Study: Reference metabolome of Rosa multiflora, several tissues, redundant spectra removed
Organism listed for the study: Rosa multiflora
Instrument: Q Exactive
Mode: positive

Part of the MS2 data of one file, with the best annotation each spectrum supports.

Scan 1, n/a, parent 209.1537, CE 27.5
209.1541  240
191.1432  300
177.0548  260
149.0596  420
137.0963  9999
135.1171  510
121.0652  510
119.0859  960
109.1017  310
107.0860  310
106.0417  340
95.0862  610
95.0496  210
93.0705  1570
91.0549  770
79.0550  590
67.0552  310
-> C13H21O2+; most likely C13H20O2 as [M+H]+. No structure assigned. Estimated probability 0.85.
Peaks: 79.0550 = C6H7+ loss of C7H14O2; 91.0549 = C7H7+ loss of C6H14O2; 93.0705 = C7H9+ loss of C6H12O2; 95.0862 = C7H11+ loss of C6H10O2; 119.0859 = C9H11+ loss of C4H10O2; 121.0652 = C8H9O+ loss of C5H12O; 135.1171 = C10H15+ loss of C3H6O2; 137.0963 = C9H13O+ loss of C4H8O; 209.1541 = C13H21O2+ precursor

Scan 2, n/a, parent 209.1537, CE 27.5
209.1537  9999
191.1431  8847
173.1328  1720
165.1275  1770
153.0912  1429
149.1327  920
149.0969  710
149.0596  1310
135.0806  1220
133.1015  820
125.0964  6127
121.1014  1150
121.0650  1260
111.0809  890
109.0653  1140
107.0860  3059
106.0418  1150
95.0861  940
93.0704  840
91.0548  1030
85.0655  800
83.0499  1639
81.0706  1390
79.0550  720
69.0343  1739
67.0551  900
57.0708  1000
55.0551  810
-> Composition C13H21O2+; not identified further. Estimated probability 1.00.
Peaks: 55.0551 = C4H7+ loss of C9H14O2; 57.0708 = C4H9+ loss of C9H12O2; 67.0551 = C5H7+ loss of C8H14O2; 69.0343 = C4H5O+ loss of C9H16O; 79.0550 = C6H7+ loss of C7H14O2; 81.0706 = C6H9+ loss of C7H12O2; 83.0499 = C5H7O+ loss of C8H14O; 85.0655 = C5H9O+ loss of C8H12O; 91.0548 = C7H7+ loss of C6H14O2; 93.0704 = C7H9+ loss of C6H12O2; 95.0861 = C7H11+ loss of C6H10O2; 106.0418 = C7H6O+•; 107.0860 = C8H11+ loss of C5H10O2; 109.0653 = C7H9O+ loss of C6H12O; 111.0809 = C7H11O+ loss of C6H10O; 121.0650 = C8H9O+ loss of C5H12O; 121.1014 = C9H13+ loss of C4H8O2; 125.0964 = C8H13O+ loss of C5H8O; 133.1015 = C10H13+ loss of C3H8O2; 135.0806 = C9H11O+ loss of C4H10O; 149.0969 = C10H13O+ loss of C3H8O; 149.1327 = C11H17+ loss of C2H4O2; 153.0912 = C9H13O2+ loss of C4H8; 165.1275 = C11H17O+ loss of C2H4O; 173.1328 = C13H17+ loss of 2 H2O; 191.1431 = C13H19O+ loss of H2O; 209.1537 = C13H21O2+ precursor

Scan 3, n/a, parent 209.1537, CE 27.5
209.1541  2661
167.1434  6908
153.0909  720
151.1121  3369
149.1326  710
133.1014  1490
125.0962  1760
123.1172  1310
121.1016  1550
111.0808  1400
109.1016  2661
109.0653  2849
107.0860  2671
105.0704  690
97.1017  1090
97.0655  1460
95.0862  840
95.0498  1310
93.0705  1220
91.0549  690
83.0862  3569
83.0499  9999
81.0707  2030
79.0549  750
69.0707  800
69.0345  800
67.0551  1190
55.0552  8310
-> Composition C13H21O2+; not identified further. Estimated probability 1.00.
Peaks: 55.0552 = C4H7+ loss of C9H14O2; 67.0551 = C5H7+ loss of C8H14O2; 69.0345 = C4H5O+ loss of C9H16O; 69.0707 = C5H9+ loss of C8H12O2; 79.0549 = C6H7+ loss of C7H14O2; 81.0707 = C6H9+ loss of C7H12O2; 83.0499 = C5H7O+ loss of C8H14O; 83.0862 = C6H11+ loss of C7H10O2; 91.0549 = C7H7+ loss of C6H14O2; 93.0705 = C7H9+ loss of C6H12O2; 95.0498 = C6H7O+ loss of C7H14O; 95.0862 = C7H11+ loss of C6H10O2; 97.0655 = C6H9O+ loss of C7H12O; 97.1017 = C7H13+ loss of C6H8O2; 105.0704 = C8H9+ loss of C5H12O2; 107.0860 = C8H11+ loss of C5H10O2; 109.0653 = C7H9O+ loss of C6H12O; 109.1016 = C8H13+ loss of C5H8O2; 111.0808 = C7H11O+ loss of C6H10O; 121.1016 = C9H13+ loss of C4H8O2; 123.1172 = C9H15+ loss of C4H6O2; 125.0962 = C8H13O+ loss of C5H8O; 133.1014 = C10H13+ loss of C3H8O2; 149.1326 = C11H17+ loss of C2H4O2; 151.1121 = C10H15O+ loss of C3H6O; 153.0909 = C9H13O2+ loss of C4H8; 167.1434 = C11H19O+ loss of C2H2O; 209.1541 = C13H21O2+ precursor

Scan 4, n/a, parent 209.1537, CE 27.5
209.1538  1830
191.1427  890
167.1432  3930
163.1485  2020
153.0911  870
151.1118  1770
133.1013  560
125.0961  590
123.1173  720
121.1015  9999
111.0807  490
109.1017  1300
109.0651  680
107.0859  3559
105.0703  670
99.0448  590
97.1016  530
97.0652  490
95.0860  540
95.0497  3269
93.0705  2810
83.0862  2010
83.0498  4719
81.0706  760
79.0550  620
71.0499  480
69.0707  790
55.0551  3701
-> Composition C13H21O2+; not identified further. Estimated probability 1.00.
Peaks: 55.0551 = C4H7+ loss of C9H14O2; 69.0707 = C5H9+ loss of C8H12O2; 71.0499 = C4H7O+ loss of C9H14O; 79.0550 = C6H7+ loss of C7H14O2; 81.0706 = C6H9+ loss of C7H12O2; 83.0498 = C5H7O+ loss of C8H14O; 83.0862 = C6H11+ loss of C7H10O2; 93.0705 = C7H9+ loss of C6H12O2; 95.0497 = C6H7O+ loss of C7H14O; 95.0860 = C7H11+ loss of C6H10O2; 97.0652 = C6H9O+ loss of C7H12O; 97.1016 = C7H13+ loss of C6H8O2; 99.0448 = C5H7O2+ loss of C8H14; 105.0703 = C8H9+ loss of C5H12O2; 107.0859 = C8H11+ loss of C5H10O2; 109.0651 = C7H9O+ loss of C6H12O; 109.1017 = C8H13+ loss of C5H8O2; 111.0807 = C7H11O+ loss of C6H10O; 121.1015 = C9H13+ loss of C4H8O2; 123.1173 = C9H15+ loss of C4H6O2; 125.0961 = C8H13O+ loss of C5H8O; 133.1013 = C10H13+ loss of C3H8O2; 151.1118 = C10H15O+ loss of C3H6O; 153.0911 = C9H13O2+ loss of C4H8; 163.1485 = C12H19+ loss of CH2O2; 167.1432 = C11H19O+ loss of C2H2O; 191.1427 = C13H19O+ loss of H2O; 209.1538 = C13H21O2+ precursor

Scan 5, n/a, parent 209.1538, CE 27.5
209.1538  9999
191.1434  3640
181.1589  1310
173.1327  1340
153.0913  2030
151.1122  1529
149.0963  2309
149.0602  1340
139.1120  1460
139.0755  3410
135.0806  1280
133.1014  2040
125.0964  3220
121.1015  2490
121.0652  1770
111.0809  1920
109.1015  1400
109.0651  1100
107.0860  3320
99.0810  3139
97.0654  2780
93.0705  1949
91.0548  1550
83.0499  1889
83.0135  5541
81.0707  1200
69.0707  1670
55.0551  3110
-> Composition C13H21O2+; not identified further. Estimated probability 1.00.
Peaks: 55.0551 = C4H7+ loss of C9H14O2; 69.0707 = C5H9+ loss of C8H12O2; 81.0707 = C6H9+ loss of C7H12O2; 83.0135 = C4H3O2+ loss of C9H18; 83.0499 = C5H7O+ loss of C8H14O; 91.0548 = C7H7+ loss of C6H14O2; 93.0705 = C7H9+ loss of C6H12O2; 97.0654 = C6H9O+ loss of C7H12O; 99.0810 = C6H11O+ loss of C7H10O; 107.0860 = C8H11+ loss of C5H10O2; 109.0651 = C7H9O+ loss of C6H12O; 109.1015 = C8H13+ loss of C5H8O2; 111.0809 = C7H11O+ loss of C6H10O; 121.0652 = C8H9O+ loss of C5H12O; 121.1015 = C9H13+ loss of C4H8O2; 125.0964 = C8H13O+ loss of C5H8O; 133.1014 = C10H13+ loss of C3H8O2; 135.0806 = C9H11O+ loss of C4H10O; 139.0755 = C8H11O2+ loss of C5H10; 139.1120 = C9H15O+ loss of C4H6O; 149.0963 = C10H13O+ loss of C3H8O; 151.1122 = C10H15O+ loss of C3H6O; 153.0913 = C9H13O2+ loss of C4H8; 173.1327 = C13H17+ loss of 2 H2O; 181.1589 = C12H21O+ loss of CO; 191.1434 = C13H19O+ loss of H2O; 209.1538 = C13H21O2+ precursor

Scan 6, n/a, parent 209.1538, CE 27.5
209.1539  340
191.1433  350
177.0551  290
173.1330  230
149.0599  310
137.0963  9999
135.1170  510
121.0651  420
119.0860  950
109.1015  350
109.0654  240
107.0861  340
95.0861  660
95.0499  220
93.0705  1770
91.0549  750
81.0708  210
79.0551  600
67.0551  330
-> Composition C13H21O2+; not identified further. Estimated probability 1.00.
Peaks: 79.0551 = C6H7+ loss of C7H14O2; 91.0549 = C7H7+ loss of C6H14O2; 93.0705 = C7H9+ loss of C6H12O2; 95.0861 = C7H11+ loss of C6H10O2; 119.0860 = C9H11+ loss of C4H10O2; 121.0651 = C8H9O+ loss of C5H12O; 135.1170 = C10H15+ loss of C3H6O2; 137.0963 = C9H13O+ loss of C4H8O; 209.1539 = C13H21O2+ precursor

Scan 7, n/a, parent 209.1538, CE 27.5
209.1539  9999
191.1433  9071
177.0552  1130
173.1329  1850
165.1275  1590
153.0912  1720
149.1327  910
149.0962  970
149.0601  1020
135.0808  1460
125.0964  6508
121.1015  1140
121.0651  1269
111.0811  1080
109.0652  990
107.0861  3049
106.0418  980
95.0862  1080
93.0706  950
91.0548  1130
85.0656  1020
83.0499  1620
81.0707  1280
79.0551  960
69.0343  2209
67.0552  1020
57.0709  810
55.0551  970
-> Composition C13H21O2+; not identified further. Estimated probability 1.00.
Peaks: 55.0551 = C4H7+ loss of C9H14O2; 57.0709 = C4H9+ loss of C9H12O2; 67.0552 = C5H7+ loss of C8H14O2; 69.0343 = C4H5O+ loss of C9H16O; 79.0551 = C6H7+ loss of C7H14O2; 81.0707 = C6H9+ loss of C7H12O2; 83.0499 = C5H7O+ loss of C8H14O; 85.0656 = C5H9O+ loss of C8H12O; 91.0548 = C7H7+ loss of C6H14O2; 93.0706 = C7H9+ loss of C6H12O2; 95.0862 = C7H11+ loss of C6H10O2; 106.0418 = C7H6O+•; 107.0861 = C8H11+ loss of C5H10O2; 109.0652 = C7H9O+ loss of C6H12O; 111.0811 = C7H11O+ loss of C6H10O; 121.0651 = C8H9O+ loss of C5H12O; 121.1015 = C9H13+ loss of C4H8O2; 125.0964 = C8H13O+ loss of C5H8O; 135.0808 = C9H11O+ loss of C4H10O; 149.0962 = C10H13O+ loss of C3H8O; 149.1327 = C11H17+ loss of C2H4O2; 153.0912 = C9H13O2+ loss of C4H8; 165.1275 = C11H17O+ loss of C2H4O; 173.1329 = C13H17+ loss of 2 H2O; 191.1433 = C13H19O+ loss of H2O; 209.1539 = C13H21O2+ precursor

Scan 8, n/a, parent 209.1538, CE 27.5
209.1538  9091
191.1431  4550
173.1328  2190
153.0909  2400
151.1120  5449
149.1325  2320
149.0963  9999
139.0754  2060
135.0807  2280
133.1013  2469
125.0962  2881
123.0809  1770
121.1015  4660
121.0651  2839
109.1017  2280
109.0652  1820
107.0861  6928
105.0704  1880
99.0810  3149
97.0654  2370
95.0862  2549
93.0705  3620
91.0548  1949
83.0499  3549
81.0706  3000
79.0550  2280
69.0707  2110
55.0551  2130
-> Composition C13H21O2+; not identified further. Estimated probability 1.00.
Peaks: 55.0551 = C4H7+ loss of C9H14O2; 69.0707 = C5H9+ loss of C8H12O2; 79.0550 = C6H7+ loss of C7H14O2; 81.0706 = C6H9+ loss of C7H12O2; 83.0499 = C5H7O+ loss of C8H14O; 91.0548 = C7H7+ loss of C6H14O2; 93.0705 = C7H9+ loss of C6H12O2; 95.0862 = C7H11+ loss of C6H10O2; 97.0654 = C6H9O+ loss of C7H12O; 99.0810 = C6H11O+ loss of C7H10O; 105.0704 = C8H9+ loss of C5H12O2; 107.0861 = C8H11+ loss of C5H10O2; 109.0652 = C7H9O+ loss of C6H12O; 109.1017 = C8H13+ loss of C5H8O2; 121.0651 = C8H9O+ loss of C5H12O; 121.1015 = C9H13+ loss of C4H8O2; 123.0809 = C8H11O+ loss of C5H10O; 125.0962 = C8H13O+ loss of C5H8O; 133.1013 = C10H13+ loss of C3H8O2; 135.0807 = C9H11O+ loss of C4H10O; 139.0754 = C8H11O2+ loss of C5H10; 149.0963 = C10H13O+ loss of C3H8O; 149.1325 = C11H17+ loss of C2H4O2; 151.1120 = C10H15O+ loss of C3H6O; 153.0909 = C9H13O2+ loss of C4H8; 173.1328 = C13H17+ loss of 2 H2O; 191.1431 = C13H19O+ loss of H2O; 209.1538 = C13H21O2+ precursor

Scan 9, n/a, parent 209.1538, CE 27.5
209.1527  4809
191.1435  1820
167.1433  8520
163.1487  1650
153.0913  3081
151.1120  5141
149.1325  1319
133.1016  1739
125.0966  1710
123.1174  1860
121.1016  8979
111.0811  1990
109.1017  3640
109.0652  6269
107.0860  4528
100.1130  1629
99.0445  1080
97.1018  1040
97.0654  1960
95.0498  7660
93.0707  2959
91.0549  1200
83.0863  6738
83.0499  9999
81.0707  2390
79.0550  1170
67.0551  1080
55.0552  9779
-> Composition C13H21O2+; not identified further. Estimated probability 1.00.
Peaks: 55.0552 = C4H7+ loss of C9H14O2; 67.0551 = C5H7+ loss of C8H14O2; 79.0550 = C6H7+ loss of C7H14O2; 81.0707 = C6H9+ loss of C7H12O2; 83.0499 = C5H7O+ loss of C8H14O; 83.0863 = C6H11+ loss of C7H10O2; 91.0549 = C7H7+ loss of C6H14O2; 93.0707 = C7H9+ loss of C6H12O2; 95.0498 = C6H7O+ loss of C7H14O; 97.0654 = C6H9O+ loss of C7H12O; 97.1018 = C7H13+ loss of C6H8O2; 99.0445 = C5H7O2+ loss of C8H14; 107.0860 = C8H11+ loss of C5H10O2; 109.0652 = C7H9O+ loss of C6H12O; 109.1017 = C8H13+ loss of C5H8O2; 111.0811 = C7H11O+ loss of C6H10O; 121.1016 = C9H13+ loss of C4H8O2; 123.1174 = C9H15+ loss of C4H6O2; 125.0966 = C8H13O+ loss of C5H8O; 133.1016 = C10H13+ loss of C3H8O2; 149.1325 = C11H17+ loss of C2H4O2; 151.1120 = C10H15O+ loss of C3H6O; 153.0913 = C9H13O2+ loss of C4H8; 163.1487 = C12H19+ loss of CH2O2; 167.1433 = C11H19O+ loss of C2H2O; 191.1435 = C13H19O+ loss of H2O; 209.1527 = C13H21O2+ precursor

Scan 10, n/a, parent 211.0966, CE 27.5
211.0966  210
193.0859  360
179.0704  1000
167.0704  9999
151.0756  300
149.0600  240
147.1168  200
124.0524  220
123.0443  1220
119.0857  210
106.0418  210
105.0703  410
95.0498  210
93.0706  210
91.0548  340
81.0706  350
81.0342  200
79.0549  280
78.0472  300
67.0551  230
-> C11H15O4+; most likely C11H14O4 as [M+H]+. No structure assigned. Estimated probability 0.85.
Peaks: 105.0703 = C8H9+ loss of C3H6O4; 123.0443 = C7H7O2+ loss of C4H8O2; 167.0704 = C9H11O3+ loss of C2H4O; 179.0704 = C10H11O3+ loss of CH4O; 211.0966 = C11H15O4+ precursor

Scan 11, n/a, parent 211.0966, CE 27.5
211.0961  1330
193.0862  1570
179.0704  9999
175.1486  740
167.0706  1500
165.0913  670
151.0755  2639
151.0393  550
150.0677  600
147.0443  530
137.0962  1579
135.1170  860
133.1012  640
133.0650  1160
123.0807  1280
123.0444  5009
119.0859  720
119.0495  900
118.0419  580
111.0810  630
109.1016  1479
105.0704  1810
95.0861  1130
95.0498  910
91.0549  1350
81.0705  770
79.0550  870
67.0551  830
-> Composition C11H15O4+; not identified further. Estimated probability 1.00.
Peaks: 67.0551 = C5H7+ loss of C6H8O4; 79.0550 = C6H7+ loss of C5H8O4; 81.0705 = C6H9+ loss of C5H6O4; 91.0549 = C7H7+ loss of C4H8O4; 95.0498 = C6H7O+ loss of C5H8O3; 95.0861 = C7H11+ loss of C4H4O4; 105.0704 = C8H9+ loss of C3H6O4; 109.1016 = C8H13+ loss of C3H2O4; 111.0810 = C7H11O+ loss of C4H4O3; 119.0495 = C8H7O+ loss of C3H8O3; 119.0859 = C9H11+ loss of C2H4O4; 123.0444 = C7H7O2+ loss of C4H8O2; 123.0807 = C8H11O+ loss of C3H4O3; 133.0650 = C9H9O+ loss of C2H6O3; 133.1012 = C10H13+ loss of CH2O4; 137.0962 = C9H13O+ loss of C2H2O3; 147.0443 = C9H7O2+ loss of C2H8O2; 151.0393 = C8H7O3+ loss of C3H8O; 151.0755 = C9H11O2+ loss of C2H4O2; 165.0913 = C10H13O2+ loss of CH2O2; 167.0706 = C9H11O3+ loss of C2H4O; 179.0704 = C10H11O3+ loss of CH4O; 193.0862 = C11H13O3+ loss of H2O; 211.0961 = C11H15O4+ precursor

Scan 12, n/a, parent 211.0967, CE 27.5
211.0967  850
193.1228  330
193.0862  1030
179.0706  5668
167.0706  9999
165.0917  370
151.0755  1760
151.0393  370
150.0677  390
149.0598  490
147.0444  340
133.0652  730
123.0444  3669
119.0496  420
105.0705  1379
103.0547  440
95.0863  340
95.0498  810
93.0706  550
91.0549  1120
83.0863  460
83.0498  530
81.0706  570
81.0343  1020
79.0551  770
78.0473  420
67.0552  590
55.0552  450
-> Composition C11H15O4+; not identified further. Estimated probability 1.00.
Peaks: 55.0552 = C4H7+ loss of C7H8O4; 67.0552 = C5H7+ loss of C6H8O4; 79.0551 = C6H7+ loss of C5H8O4; 81.0343 = C5H5O+ loss of C6H10O3; 81.0706 = C6H9+ loss of C5H6O4; 83.0498 = C5H7O+ loss of C6H8O3; 83.0863 = C6H11+ loss of C5H4O4; 91.0549 = C7H7+ loss of C4H8O4; 93.0706 = C7H9+ loss of C4H6O4; 95.0498 = C6H7O+ loss of C5H8O3; 103.0547 = C8H7+ loss of C3H8O4; 105.0705 = C8H9+ loss of C3H6O4; 119.0496 = C8H7O+ loss of C3H8O3; 123.0444 = C7H7O2+ loss of C4H8O2; 133.0652 = C9H9O+ loss of C2H6O3; 149.0598 = C9H9O2+ loss of C2H6O2; 151.0755 = C9H11O2+ loss of C2H4O2; 167.0706 = C9H11O3+ loss of C2H4O; 179.0706 = C10H11O3+ loss of CH4O; 193.0862 = C11H13O3+ loss of H2O; 211.0967 = C11H15O4+ precursor

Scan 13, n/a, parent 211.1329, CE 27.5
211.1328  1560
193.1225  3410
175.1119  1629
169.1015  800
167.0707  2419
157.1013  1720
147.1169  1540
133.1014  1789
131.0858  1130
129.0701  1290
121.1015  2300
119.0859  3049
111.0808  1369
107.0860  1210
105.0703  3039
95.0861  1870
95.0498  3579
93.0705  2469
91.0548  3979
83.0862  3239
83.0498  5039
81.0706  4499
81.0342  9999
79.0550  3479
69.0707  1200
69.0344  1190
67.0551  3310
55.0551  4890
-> Composition C12H19O3+; not identified further. Estimated probability 1.00.
Structure candidates for C12H18O3 [M+H]+, most likely first: 2-furan-octanoic acid, O=C(O)CCCCCCCc1ccco1 (47%); not listed (53%)
Peaks: 55.0551 = C4H7+ loss of C8H12O3; 67.0551 = C5H7+ loss of C7H12O3; 69.0344 = C4H5O+ loss of C8H14O2; 69.0707 = C5H9+ loss of C7H10O3; 79.0550 = C6H7+ loss of C6H12O3; 81.0342 = C5H5O+ loss of C7H14O2; 81.0706 = C6H9+ loss of C6H10O3; 83.0498 = C5H7O+ loss of C7H12O2; 83.0862 = C6H11+ loss of C6H8O3; 91.0548 = C7H7+ loss of C5H12O3; 93.0705 = C7H9+ loss of C5H10O3; 95.0498 = C6H7O+ loss of C6H12O2; 95.0861 = C7H11+ loss of C5H8O3; 105.0703 = C8H9+ loss of C4H10O3; 107.0860 = C8H11+ loss of C4H8O3; 111.0808 = C7H11O+ loss of C5H8O2; 119.0859 = C9H11+ loss of C3H8O3; 121.1015 = C9H13+ loss of C3H6O3; 129.0701 = C10H9+ loss of C2H10O3; 131.0858 = C10H11+ loss of C2H8O3; 133.1014 = C10H13+ loss of C2H6O3; 147.1169 = C11H15+ loss of CH2O2 + H2O; 157.1013 = C12H13+ loss of 3 H2O; 167.0707 = C9H11O3+ loss of C3H8; 175.1119 = C12H15O+ loss of 2 H2O; 193.1225 = C12H17O2+ loss of H2O; 211.1328 = C12H19O3+ precursor

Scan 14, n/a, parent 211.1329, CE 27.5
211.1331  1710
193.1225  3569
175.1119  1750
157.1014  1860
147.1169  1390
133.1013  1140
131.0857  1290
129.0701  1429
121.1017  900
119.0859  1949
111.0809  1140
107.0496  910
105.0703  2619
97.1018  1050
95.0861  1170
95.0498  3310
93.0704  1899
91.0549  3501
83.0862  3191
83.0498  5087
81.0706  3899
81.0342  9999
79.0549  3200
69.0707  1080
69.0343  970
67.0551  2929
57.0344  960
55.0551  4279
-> Composition C12H19O3+; not identified further. Estimated probability 1.00.
Structure candidates for C12H18O3 [M+H]+, most likely first: 2-furan-octanoic acid, O=C(O)CCCCCCCc1ccco1 (47%); not listed (53%)
Peaks: 55.0551 = C4H7+ loss of C8H12O3; 57.0344 = C3H5O+ loss of C9H14O2; 67.0551 = C5H7+ loss of C7H12O3; 69.0343 = C4H5O+ loss of C8H14O2; 69.0707 = C5H9+ loss of C7H10O3; 79.0549 = C6H7+ loss of C6H12O3; 81.0342 = C5H5O+ loss of C7H14O2; 81.0706 = C6H9+ loss of C6H10O3; 83.0498 = C5H7O+ loss of C7H12O2; 83.0862 = C6H11+ loss of C6H8O3; 91.0549 = C7H7+ loss of C5H12O3; 93.0704 = C7H9+ loss of C5H10O3; 95.0498 = C6H7O+ loss of C6H12O2; 95.0861 = C7H11+ loss of C5H8O3; 97.1018 = C7H13+ loss of C5H6O3; 105.0703 = C8H9+ loss of C4H10O3; 107.0496 = C7H7O+ loss of C5H12O2; 111.0809 = C7H11O+ loss of C5H8O2; 119.0859 = C9H11+ loss of C3H8O3; 121.1017 = C9H13+ loss of C3H6O3; 129.0701 = C10H9+ loss of C2H10O3; 131.0857 = C10H11+ loss of C2H8O3; 133.1013 = C10H13+ loss of C2H6O3; 147.1169 = C11H15+ loss of CH2O2 + H2O; 157.1014 = C12H13+ loss of 3 H2O; 175.1119 = C12H15O+ loss of 2 H2O; 193.1225 = C12H17O2+ loss of H2O; 211.1331 = C12H19O3+ precursor

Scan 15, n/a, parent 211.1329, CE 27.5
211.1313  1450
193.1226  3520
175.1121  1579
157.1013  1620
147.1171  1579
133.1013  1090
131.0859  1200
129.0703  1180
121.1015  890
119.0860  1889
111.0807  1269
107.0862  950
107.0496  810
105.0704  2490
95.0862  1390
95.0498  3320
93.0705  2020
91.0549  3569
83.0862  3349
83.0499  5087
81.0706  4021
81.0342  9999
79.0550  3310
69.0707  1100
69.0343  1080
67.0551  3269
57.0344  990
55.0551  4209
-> Composition C12H19O3+; not identified further. Estimated probability 1.00.
Structure candidates for C12H18O3 [M+H]+, most likely first: 2-furan-octanoic acid, O=C(O)CCCCCCCc1ccco1 (47%); not listed (53%)
Peaks: 55.0551 = C4H7+ loss of C8H12O3; 57.0344 = C3H5O+ loss of C9H14O2; 67.0551 = C5H7+ loss of C7H12O3; 69.0343 = C4H5O+ loss of C8H14O2; 69.0707 = C5H9+ loss of C7H10O3; 79.0550 = C6H7+ loss of C6H12O3; 81.0342 = C5H5O+ loss of C7H14O2; 81.0706 = C6H9+ loss of C6H10O3; 83.0499 = C5H7O+ loss of C7H12O2; 83.0862 = C6H11+ loss of C6H8O3; 91.0549 = C7H7+ loss of C5H12O3; 93.0705 = C7H9+ loss of C5H10O3; 95.0498 = C6H7O+ loss of C6H12O2; 95.0862 = C7H11+ loss of C5H8O3; 105.0704 = C8H9+ loss of C4H10O3; 107.0496 = C7H7O+ loss of C5H12O2; 107.0862 = C8H11+ loss of C4H8O3; 111.0807 = C7H11O+ loss of C5H8O2; 119.0860 = C9H11+ loss of C3H8O3; 121.1015 = C9H13+ loss of C3H6O3; 129.0703 = C10H9+ loss of C2H10O3; 131.0859 = C10H11+ loss of C2H8O3; 133.1013 = C10H13+ loss of C2H6O3; 147.1171 = C11H15+ loss of CH2O2 + H2O; 157.1013 = C12H13+ loss of 3 H2O; 175.1121 = C12H15O+ loss of 2 H2O; 193.1226 = C12H17O2+ loss of H2O; 211.1313 = C12H19O3+ precursor

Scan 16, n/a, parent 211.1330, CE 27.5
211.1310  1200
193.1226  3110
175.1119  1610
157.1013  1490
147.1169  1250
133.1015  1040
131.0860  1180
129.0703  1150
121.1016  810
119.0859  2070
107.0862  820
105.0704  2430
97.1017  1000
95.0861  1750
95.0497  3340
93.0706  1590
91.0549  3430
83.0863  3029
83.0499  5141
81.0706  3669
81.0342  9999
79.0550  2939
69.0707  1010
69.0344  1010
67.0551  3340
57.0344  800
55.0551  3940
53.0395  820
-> Composition C12H19O3+; not identified further. Estimated probability 1.00.
Structure candidates for C12H18O3 [M+H]+, most likely first: 2-furan-octanoic acid, O=C(O)CCCCCCCc1ccco1 (47%); not listed (53%)
Peaks: 53.0395 = C4H5+ loss of C8H14O3; 55.0551 = C4H7+ loss of C8H12O3; 57.0344 = C3H5O+ loss of C9H14O2; 67.0551 = C5H7+ loss of C7H12O3; 69.0344 = C4H5O+ loss of C8H14O2; 69.0707 = C5H9+ loss of C7H10O3; 79.0550 = C6H7+ loss of C6H12O3; 81.0342 = C5H5O+ loss of C7H14O2; 81.0706 = C6H9+ loss of C6H10O3; 83.0499 = C5H7O+ loss of C7H12O2; 83.0863 = C6H11+ loss of C6H8O3; 91.0549 = C7H7+ loss of C5H12O3; 93.0706 = C7H9+ loss of C5H10O3; 95.0497 = C6H7O+ loss of C6H12O2; 95.0861 = C7H11+ loss of C5H8O3; 97.1017 = C7H13+ loss of C5H6O3; 105.0704 = C8H9+ loss of C4H10O3; 107.0862 = C8H11+ loss of C4H8O3; 119.0859 = C9H11+ loss of C3H8O3; 121.1016 = C9H13+ loss of C3H6O3; 129.0703 = C10H9+ loss of C2H10O3; 131.0860 = C10H11+ loss of C2H8O3; 133.1015 = C10H13+ loss of C2H6O3; 147.1169 = C11H15+ loss of CH2O2 + H2O; 157.1013 = C12H13+ loss of 3 H2O; 175.1119 = C12H15O+ loss of 2 H2O; 193.1226 = C12H17O2+ loss of H2O; 211.1310 = C12H19O3+ precursor

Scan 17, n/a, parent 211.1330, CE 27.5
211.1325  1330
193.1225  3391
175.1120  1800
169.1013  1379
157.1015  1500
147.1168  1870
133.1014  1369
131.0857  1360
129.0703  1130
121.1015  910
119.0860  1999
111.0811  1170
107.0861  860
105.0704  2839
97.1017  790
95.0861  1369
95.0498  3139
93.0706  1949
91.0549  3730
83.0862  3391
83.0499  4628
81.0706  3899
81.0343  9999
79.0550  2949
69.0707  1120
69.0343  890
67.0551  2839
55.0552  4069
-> Composition C12H19O3+; not identified further. Estimated probability 1.00.
Structure candidates for C12H18O3 [M+H]+, most likely first: 2-furan-octanoic acid, O=C(O)CCCCCCCc1ccco1 (47%); not listed (53%)
Peaks: 55.0552 = C4H7+ loss of C8H12O3; 67.0551 = C5H7+ loss of C7H12O3; 69.0343 = C4H5O+ loss of C8H14O2; 69.0707 = C5H9+ loss of C7H10O3; 79.0550 = C6H7+ loss of C6H12O3; 81.0343 = C5H5O+ loss of C7H14O2; 81.0706 = C6H9+ loss of C6H10O3; 83.0499 = C5H7O+ loss of C7H12O2; 83.0862 = C6H11+ loss of C6H8O3; 91.0549 = C7H7+ loss of C5H12O3; 93.0706 = C7H9+ loss of C5H10O3; 95.0498 = C6H7O+ loss of C6H12O2; 95.0861 = C7H11+ loss of C5H8O3; 97.1017 = C7H13+ loss of C5H6O3; 105.0704 = C8H9+ loss of C4H10O3; 107.0861 = C8H11+ loss of C4H8O3; 111.0811 = C7H11O+ loss of C5H8O2; 119.0860 = C9H11+ loss of C3H8O3; 121.1015 = C9H13+ loss of C3H6O3; 129.0703 = C10H9+ loss of C2H10O3; 131.0857 = C10H11+ loss of C2H8O3; 133.1014 = C10H13+ loss of C2H6O3; 147.1168 = C11H15+ loss of CH2O2 + H2O; 157.1015 = C12H13+ loss of 3 H2O; 175.1120 = C12H15O+ loss of 2 H2O; 193.1225 = C12H17O2+ loss of H2O; 211.1325 = C12H19O3+ precursor

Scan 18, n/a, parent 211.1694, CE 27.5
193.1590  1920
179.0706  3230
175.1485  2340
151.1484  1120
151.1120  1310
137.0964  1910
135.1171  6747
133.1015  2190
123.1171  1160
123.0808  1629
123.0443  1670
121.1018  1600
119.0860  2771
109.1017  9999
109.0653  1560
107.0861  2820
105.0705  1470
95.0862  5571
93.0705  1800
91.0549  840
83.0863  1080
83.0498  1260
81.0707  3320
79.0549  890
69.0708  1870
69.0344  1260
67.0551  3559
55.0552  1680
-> Composition C13H23O2+; not identified further. Estimated probability 1.00.
Peaks: 55.0552 = C4H7+ loss of C9H16O2; 67.0551 = C5H7+ loss of C8H16O2; 69.0344 = C4H5O+ loss of C9H18O; 69.0708 = C5H9+ loss of C8H14O2; 79.0549 = C6H7+ loss of C7H16O2; 81.0707 = C6H9+ loss of C7H14O2; 83.0498 = C5H7O+ loss of C8H16O; 83.0863 = C6H11+ loss of C7H12O2; 91.0549 = C7H7+ loss of C6H16O2; 93.0705 = C7H9+ loss of C6H14O2; 95.0862 = C7H11+ loss of C6H12O2; 105.0705 = C8H9+ loss of C5H14O2; 107.0861 = C8H11+ loss of C5H12O2; 109.0653 = C7H9O+ loss of C6H14O; 109.1017 = C8H13+ loss of C5H10O2; 121.1018 = C9H13+ loss of C4H10O2; 123.0808 = C8H11O+ loss of C5H12O; 123.1171 = C9H15+ loss of C4H8O2; 133.1015 = C10H13+ loss of C3H10O2; 135.1171 = C10H15+ loss of C3H8O2; 137.0964 = C9H13O+ loss of C4H10O; 151.1120 = C10H15O+ loss of C3H8O; 151.1484 = C11H19+ loss of C2H4O2; 175.1485 = C13H19+ loss of 2 H2O; 193.1590 = C13H21O+ loss of H2O

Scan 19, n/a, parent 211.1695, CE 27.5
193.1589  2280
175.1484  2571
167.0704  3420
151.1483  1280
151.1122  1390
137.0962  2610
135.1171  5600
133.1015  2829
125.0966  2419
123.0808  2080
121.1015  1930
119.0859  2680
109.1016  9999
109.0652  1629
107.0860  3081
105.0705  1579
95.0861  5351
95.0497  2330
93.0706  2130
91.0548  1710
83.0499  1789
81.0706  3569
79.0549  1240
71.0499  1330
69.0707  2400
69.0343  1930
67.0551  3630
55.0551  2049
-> Composition C13H23O2+; not identified further. Estimated probability 1.00.
Peaks: 55.0551 = C4H7+ loss of C9H16O2; 67.0551 = C5H7+ loss of C8H16O2; 69.0343 = C4H5O+ loss of C9H18O; 69.0707 = C5H9+ loss of C8H14O2; 71.0499 = C4H7O+ loss of C9H16O; 79.0549 = C6H7+ loss of C7H16O2; 81.0706 = C6H9+ loss of C7H14O2; 83.0499 = C5H7O+ loss of C8H16O; 91.0548 = C7H7+ loss of C6H16O2; 93.0706 = C7H9+ loss of C6H14O2; 95.0497 = C6H7O+ loss of C7H16O; 95.0861 = C7H11+ loss of C6H12O2; 105.0705 = C8H9+ loss of C5H14O2; 107.0860 = C8H11+ loss of C5H12O2; 109.0652 = C7H9O+ loss of C6H14O; 109.1016 = C8H13+ loss of C5H10O2; 121.1015 = C9H13+ loss of C4H10O2; 123.0808 = C8H11O+ loss of C5H12O; 125.0966 = C8H13O+ loss of C5H10O; 133.1015 = C10H13+ loss of C3H10O2; 135.1171 = C10H15+ loss of C3H8O2; 137.0962 = C9H13O+ loss of C4H10O; 151.1122 = C10H15O+ loss of C3H8O; 151.1483 = C11H19+ loss of C2H4O2; 175.1484 = C13H19+ loss of 2 H2O; 193.1589 = C13H21O+ loss of H2O

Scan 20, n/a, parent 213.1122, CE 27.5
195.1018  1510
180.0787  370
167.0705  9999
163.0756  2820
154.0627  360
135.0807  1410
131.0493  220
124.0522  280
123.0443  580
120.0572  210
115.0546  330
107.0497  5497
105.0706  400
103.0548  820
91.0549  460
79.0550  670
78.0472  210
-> Composition C11H17O4+; not identified further. Estimated probability 1.00.
Peaks: 79.0550 = C6H7+ loss of C5H10O4; 91.0549 = C7H7+ loss of C4H10O4; 103.0548 = C8H7+ loss of C3H10O4; 105.0706 = C8H9+ loss of C3H8O4; 107.0497 = C7H7O+ loss of C4H10O3; 123.0443 = C7H7O2+ loss of C4H10O2; 135.0807 = C9H11O+ loss of C2H6O3; 163.0756 = C10H11O2+ loss of CH6O2; 167.0705 = C9H11O3+ loss of C2H6O; 195.1018 = C11H15O3+ loss of H2O

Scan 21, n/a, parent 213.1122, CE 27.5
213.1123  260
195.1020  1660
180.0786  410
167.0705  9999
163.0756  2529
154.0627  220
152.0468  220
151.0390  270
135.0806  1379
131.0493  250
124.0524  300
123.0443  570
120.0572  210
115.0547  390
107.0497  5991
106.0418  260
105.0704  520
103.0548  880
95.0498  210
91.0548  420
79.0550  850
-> Composition C11H17O4+; not identified further. Estimated probability 1.00.
Peaks: 79.0550 = C6H7+ loss of C5H10O4; 91.0548 = C7H7+ loss of C4H10O4; 103.0548 = C8H7+ loss of C3H10O4; 105.0704 = C8H9+ loss of C3H8O4; 107.0497 = C7H7O+ loss of C4H10O3; 123.0443 = C7H7O2+ loss of C4H10O2; 135.0806 = C9H11O+ loss of C2H6O3; 163.0756 = C10H11O2+ loss of CH6O2; 167.0705 = C9H11O3+ loss of C2H6O; 195.1020 = C11H15O3+ loss of H2O; 213.1123 = C11H17O4+ precursor

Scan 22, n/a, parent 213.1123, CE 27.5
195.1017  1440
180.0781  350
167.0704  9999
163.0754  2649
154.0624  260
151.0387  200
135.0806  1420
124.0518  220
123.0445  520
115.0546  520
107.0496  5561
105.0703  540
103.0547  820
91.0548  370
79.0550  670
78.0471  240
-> Composition C11H17O4+; not identified further. Estimated probability 1.00.
Peaks: 79.0550 = C6H7+ loss of C5H10O4; 103.0547 = C8H7+ loss of C3H10O4; 105.0703 = C8H9+ loss of C3H8O4; 107.0496 = C7H7O+ loss of C4H10O3; 115.0546 = C9H7+ loss of C2H10O4; 123.0445 = C7H7O2+ loss of C4H10O2; 135.0806 = C9H11O+ loss of C2H6O3; 163.0754 = C10H11O2+ loss of CH6O2; 167.0704 = C9H11O3+ loss of C2H6O; 195.1017 = C11H15O3+ loss of H2O
